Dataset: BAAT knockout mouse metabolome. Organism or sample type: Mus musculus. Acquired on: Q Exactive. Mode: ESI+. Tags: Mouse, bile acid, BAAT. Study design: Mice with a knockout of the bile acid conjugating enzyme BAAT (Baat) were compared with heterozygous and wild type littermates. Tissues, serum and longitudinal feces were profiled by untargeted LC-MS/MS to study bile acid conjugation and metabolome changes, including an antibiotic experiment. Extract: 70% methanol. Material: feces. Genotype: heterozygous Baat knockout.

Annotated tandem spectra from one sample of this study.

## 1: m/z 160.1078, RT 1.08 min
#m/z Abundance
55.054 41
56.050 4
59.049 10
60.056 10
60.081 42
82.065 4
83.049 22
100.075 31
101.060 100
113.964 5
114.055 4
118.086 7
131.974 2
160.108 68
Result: Likely formula C6H13N3O2 ([M+H]+, ion C6H14N3O2+). (p = 0.99).
Possible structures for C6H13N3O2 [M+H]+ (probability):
delta-guanidinovaleric acid, N=C(N)NCCCCC(=O)O 38%
other 62%
Assigned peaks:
55.054 C4H7+
59.049 C3H7O+
60.081 C3H10N+
82.065 C5H8N+ (loss of CH6N2O2)
83.049 C5H7O+ (loss of CH7N3O)
100.075 C5H10NO+ (loss of CH4N2O)
101.060 C5H9O2+ (loss of CH5N3)
118.086 C5H12NO2+ (loss of CH2N2)
160.108 C6H14N3O2+ (precursor)

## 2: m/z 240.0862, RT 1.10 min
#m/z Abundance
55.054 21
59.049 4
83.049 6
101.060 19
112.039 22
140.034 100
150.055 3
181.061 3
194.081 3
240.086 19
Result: Likely formula C11H13NO5 ([M+H]+, ion C11H14NO5+). Class: Pyridines and derivatives. (p = 0.95).
Assigned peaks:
55.054 C4H7+
59.049 C3H7O+
83.049 C5H7O+
101.060 C5H9O2+
112.039 C5H6NO2+
140.034 C6H6NO3+
240.086 C11H14NO5+ (precursor)

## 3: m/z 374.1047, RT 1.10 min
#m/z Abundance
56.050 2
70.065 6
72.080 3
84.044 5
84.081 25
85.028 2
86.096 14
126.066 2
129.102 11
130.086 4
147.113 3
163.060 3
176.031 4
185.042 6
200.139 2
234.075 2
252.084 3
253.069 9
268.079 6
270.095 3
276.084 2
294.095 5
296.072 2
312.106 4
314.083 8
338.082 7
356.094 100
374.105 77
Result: Likely formula C13H21NO10 ([M+Na]+, ion C13H21NNaO10+). (p = 0.86).
Possible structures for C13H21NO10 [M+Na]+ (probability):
N-Acetyl-9-O-acetylneuraminic acid, CC(=O)NC1C(O)CC(O)(C(=O)O)OC1C(O)C(O)COC(C)=O 27%
CC(=O)NC1C(C(O)C(O)CO)OC(O)(C(=O)O)CC1(O)C(C)=O 12%
CC(=O)NC1C(O)CC(O)(C(=O)O)OC1C(O)C(O)C(O)C(C)=O 9%
CC(=O)NC1C(O)CC(O)(C(=O)O)OC1C(O)C(CO)OC(C)=O 7%
CC(=O)N(C(C)=O)C1C(O)CC(O)(C(=O)O)OC1C(O)C(O)CO 6%
other 39%
Assigned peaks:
70.065 C4H8N+
84.044 C4H6NO+
84.081 C5H10N+
86.096 C5H12N+
176.031 C7H7NNaO3+
185.042 C6H10NaO5+
253.069 C10H14NaO6+
268.079 C10H15NNaO6+
294.095 C12H17NNaO6+ (loss of CH4O4)
312.106 C12H19NNaO7+ (loss of CH2O3)
314.083 C11H17NNaO8+ (loss of C2H4O2)
356.094 C13H19NNaO9+ (loss of H2O)
374.105 C13H21NNaO10+ (precursor)
